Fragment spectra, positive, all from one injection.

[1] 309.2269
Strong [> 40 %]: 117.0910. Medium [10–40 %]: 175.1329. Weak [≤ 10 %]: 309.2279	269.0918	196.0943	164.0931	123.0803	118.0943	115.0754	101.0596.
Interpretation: Likely formula C15H32O6 ([M+H]+, ion C15H33O6+). Class: Organooxygen compounds. Retention time: 205 s.
Candidates for C15H32O6 [M+H]+, with the chance of each: PPG (5), CC(O)COC(C)COC(C)COC(C)COC(C)CO (19%); OCCCOCCCOCCCOCCCOCCCO (10%); CC(O)COCC(C)OC(C)COCC(C)OC(C)CO (8%); CC(O)COC(C)COCC(C)OCC(C)OCC(C)O (5%); CC(O)COCC(C)OCC(C)OCC(C)OCC(C)O (in silico) (3%); none of these (55%)
Peak assignments: m/z 309.2279 precursor; m/z 175.1329 C9H19O3+ (C6H14O3 lost); m/z 117.0910 C6H13O2+ (C9H20O4 lost); m/z 115.0754 C6H11O2+ (C9H22O4 lost)

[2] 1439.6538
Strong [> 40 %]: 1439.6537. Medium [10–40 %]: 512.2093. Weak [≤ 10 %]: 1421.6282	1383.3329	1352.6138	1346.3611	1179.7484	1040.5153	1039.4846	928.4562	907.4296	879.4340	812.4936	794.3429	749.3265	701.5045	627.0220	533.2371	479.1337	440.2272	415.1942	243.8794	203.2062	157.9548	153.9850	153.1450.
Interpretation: Unknown. Retention time: 191 s.

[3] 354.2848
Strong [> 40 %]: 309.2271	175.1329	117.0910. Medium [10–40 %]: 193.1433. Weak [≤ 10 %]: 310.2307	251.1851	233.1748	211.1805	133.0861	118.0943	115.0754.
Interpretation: Likely formula C17H36O6 ([M+NH4]+, ion C17H40NO6+). Class: Organooxygen compounds. Retention time: 207 s.
Candidates for C17H36O6 [M+NH4]+, with the chance of each: CCOCC(C)OCC(C)OCC(C)OCC(C)OCC(C)O (43%); CCOC(C)COC(C)COC(C)COC(C)COC(C)CO (11%); CCOCCCOCCCOCCCOCCCOCCCO (in silico) (3%); none of these (43%)
Peak assignments: m/z 309.2271 C15H33O6+ (C2H7N lost); m/z 251.1851 C12H27O5+ (C5H13NO lost); m/z 193.1433 C9H21O4+ (C8H19NO2 lost); m/z 175.1329 C9H19O3+ (C8H21NO3 lost); m/z 133.0861 C6H13O3+; m/z 117.0910 C6H13O2+; m/z 115.0754 C6H11O2+

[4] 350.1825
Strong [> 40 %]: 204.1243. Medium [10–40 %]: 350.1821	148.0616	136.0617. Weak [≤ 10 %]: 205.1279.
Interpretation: Likely formula C16H23N5O4 ([M+H]+, ion C16H24N5O4+). Retention time: 192 s.
Peak assignments: m/z 350.1821 precursor; m/z 204.1243 C10H14N5+ (C6H10O4 lost); m/z 148.0616 C6H6N5+; m/z 136.0617 C5H6N5+

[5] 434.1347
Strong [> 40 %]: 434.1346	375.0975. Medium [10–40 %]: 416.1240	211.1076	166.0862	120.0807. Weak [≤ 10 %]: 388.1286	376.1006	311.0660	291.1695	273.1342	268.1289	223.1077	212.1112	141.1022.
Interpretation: Best ion formula, uncertain: C23H20N3O6+. Retention time: 205 s.
Peak assignments: m/z 434.1346 precursor; m/z 416.1240 C23H18N3O5+ (H2O lost); m/z 375.0975 C21H15N2O5+ (C2H5NO lost); m/z 311.0660 C16H11N2O5+ (C7H9NO lost); m/z 166.0862 C9H12NO2+; m/z 120.0807 C8H10N+

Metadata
Source: Streptomyces sp.
Instrument: Q Exactive
Sample: method: C18 reversed phase, positive mode DDA, Q Exactive; material: culture extract; extract: methanol; time: 14 days; medium: ISP-2 agar
Project: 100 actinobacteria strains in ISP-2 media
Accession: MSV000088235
